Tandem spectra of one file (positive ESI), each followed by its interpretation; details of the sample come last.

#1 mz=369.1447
323.1390 11 C19H19N2O3+ (CH2O2 lost)
206.1009 4
205.0974 32 C11H13N2O2+
189.0742 12
188.0709 100 C11H10NO2+
187.0868 4 C11H11N2O+
160.0949 5
159.0916 43 C10H11N2+
146.0602 16 C9H8NO+
132.0810 3 C9H10N+
130.0655 8 C9H8N+
123.0442 23 C7H7O2+
Call: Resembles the [M+H]+ spectrum of a known compound (O=C(CCc1ccccc1)NC(Cc1c[nH]c2ccccc12)C(=O)O, m/z 337.1547); the precursor differs by +O2. 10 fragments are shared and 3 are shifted. Likely C20H20N2O5, observed as [M+H]+. Probably two more oxygens; the site is not known. The formula is firmer than the structure. RT 197 s.

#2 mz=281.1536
265.1434 20
264.1588 21
247.1328 24
187.1121 37 C13H15O+ (C6H6O lost)
165.0912 15 C10H13O2+
161.0963 19 C11H13O+
147.0807 33 C10H11O+
135.0807 20 C9H11O+
133.0651 56 C9H9O+
119.0857 16 C9H11+
109.0650 15 C7H9O+
107.0856 15 C8H11+
107.0493 100 C7H7O+
81.0700 15 C6H9+
Call: Ion formula C19H21O2+; adduct and structure open. RT 202 s.

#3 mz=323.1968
306.1894 3
305.1863 14 C17H25N2O3+ (H2O lost)
245.1649 7 C15H21N2O+ (C2H6O3 lost)
181.1055 5
180.1021 41 C10H14NO2+
169.1054 11
168.1020 100 C9H14NO2+
166.0864 15 C9H12NO2+
156.1019 8 C8H14NO2+
150.0914 5 C9H12NO+
138.0917 7 C8H12NO+
109.0843 4
108.0809 53 C7H10N+
Call: Best ion formula, uncertain: C17H27N2O4+. RT 188 s.

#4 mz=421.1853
261.1018 8
250.1156 18
249.1121 100 C14H17O4+
187.0758 7 C12H11O2+
165.0912 6 C10H13O2+
161.0958 5 C11H13O+
159.0807 8 C11H11O+
133.0862 6 C6H13O3+
116.0708 5
99.0441 5 C5H7O2+
95.0492 5 C6H7O+
89.0598 11 C4H9O2+
86.0964 9
70.0654 7
Call: Ion C22H29O8+, likely [M+H]+ of C22H28O8; structure open. RT 170 s.
Ranked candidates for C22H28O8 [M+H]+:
- Lyoniresinol, COc1cc(C2c3c(cc(OC)c(O)c3OC)CC(CO)C2CO)cc(OC)c1O (0.30)
- COc1cc(C2c3c(cc(O)c(O)c3OC)CC(CO)C2CO)cc(OC)c1OC (0.12)
- something else (0.58)

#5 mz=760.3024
265.1070 21 C14H17O5+
249.1126 15 C14H17O4+
235.0962 18 C13H15O4+
217.0860 27 C13H13O3+
206.0898 16
205.0862 100 C12H13O3+
203.0708 10 C12H11O3+
190.0628 12 C11H10O3+•
173.0601 56 C11H9O2+
167.0704 29 C9H11O3+
145.0651 10 C10H9O+
86.0966 15
84.0809 10
81.0337 9 C5H5O+
Call: Ion formula C34H50NO18+; adduct and structure open. Class: Lignan glycosides. RT 159 s.

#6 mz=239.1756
239.1754 33 precursor
221.1649 8 C13H21N2O+ (H2O lost)
145.0843 11
144.0810 100 C10H10N+ (C3H13NO2 lost)
Call: Best ion formula, uncertain: C13H23N2O2+. RT 152 s.

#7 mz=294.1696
294.1697 77 precursor
278.1748 15
209.1172 17 C12H17O3+ (C4H7NO lost)
195.1021 19 C11H15O3+ (C5H9NO lost)
152.1071 30 C9H14NO+
149.0599 19 C9H9O2+
139.0505 21
127.1119 24 C8H15O+
109.0649 16 C7H9O+
107.0856 18 C8H11+
102.0914 100 C5H12NO+
99.0441 16 C5H7O2+
86.0965 15 C5H12N+
84.0809 51 C5H10N+
Call: Ion formula C16H24NO4+; adduct and structure open. RT 170 s.

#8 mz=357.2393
357.2397 21 precursor
323.1846 16
305.1750 17
234.1124 32
183.1021 17 C10H15O3+
165.0911 18 C10H13O2+
130.0866 46 C6H12NO2+
129.1025 20 C6H13N2O+
109.1012 20 C8H13+
109.0649 21 C7H9O+
101.0598 45 C5H9O2+
99.0441 27 C5H7O2+
95.0856 18 C7H11+
84.0809 100 C5H10N+
Call: Ion C18H33N2O5+, likely [M+H]+ of C18H32N2O5; structure open. RT 210 s.

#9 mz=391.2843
356.2672 14
355.2631 52 C24H35O2+ (2 H2O lost)
337.2525 18 C24H33O+ (3 H2O lost)
199.1487 12 C15H19+
150.0268 10
149.0234 100 C8H5O3+
145.1014 12 C11H13+
133.1014 10 C10H13+
125.0963 12 C8H13O+
109.1013 11 C8H13+
107.0856 12 C8H11+
99.0441 10 C5H7O2+
71.0858 14 C5H11+
57.0703 13 C4H9+
Call: Ion formula C24H39O4+; adduct and structure open. RT 199 s.

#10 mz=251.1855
117.0912 13 C6H13O2+
60.0529 4
59.0496 100 C3H7O+
57.0340 7 C3H5O+
Call: Ion C12H27O5+, likely [M+H]+ of C12H26O5; structure open. RT 164 s.
Ranked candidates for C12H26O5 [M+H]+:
- Tetrapropylene glycol, CC(O)COC(C)COC(C)COC(C)CO (0.48)
- CC(O)COCC(C)OC(C)COCC(C)O (0.05)
- 1-[2-[2-(2-hydroxypropoxy)propoxy]propoxy]propan-2-ol, CC(O)COCC(C)OCC(C)OCC(C)O (0.04)
- CC(O)COC(C)COCC(C)OCC(C)O (0.04)
- something else (0.39)

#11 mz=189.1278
189.1278 100 precursor
173.1326 18
171.1169 43 C13H15+ (H2O lost)
161.0962 13 C11H13O+ (C2H4 lost)
156.0934 22 C12H12+•
147.1171 32 C11H15+ (C2H2O lost)
147.0809 14 C10H11O+ (C3H6 lost)
145.1014 32 C11H13+ (C2H4O lost)
133.1015 56 C10H13+ (C3H4O lost)
131.0860 28 C10H11+ (C3H6O lost)
119.0858 24 C9H11+ (C4H6O lost)
107.0857 12 C8H11+ (C5H6O lost)
105.0700 19 C8H9+ (C5H8O lost)
71.0494 12 C4H7O+
Call: Ion formula C13H17O+; adduct and structure open. RT 155 s.

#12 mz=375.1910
375.1915 21 precursor
316.1737 13
315.1704 66 C18H23N2O3+ (C2H4O2 lost)
312.1595 15 C19H22NO3+ (CH5NO2 lost)
297.1596 15 C18H21N2O2+ (C2H6O3 lost)
261.1598 19 C15H21N2O2+
252.1382 14 C17H18NO+
243.1338 14 C11H19N2O4+
233.1649 81 C14H21N2O+
120.0810 61 C8H10N+
116.0708 100 C5H10NO2+
86.0965 78 C5H12N+
84.0809 32 C5H10N+
70.0654 19 C4H8N+
Call: Formula C20H26N2O5 ([M+H]+), rings plus double bonds: 9. No structure assigned. RT 159 s.

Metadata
Species: Homo sapiens
Mass spectrometer: Q Exactive
Study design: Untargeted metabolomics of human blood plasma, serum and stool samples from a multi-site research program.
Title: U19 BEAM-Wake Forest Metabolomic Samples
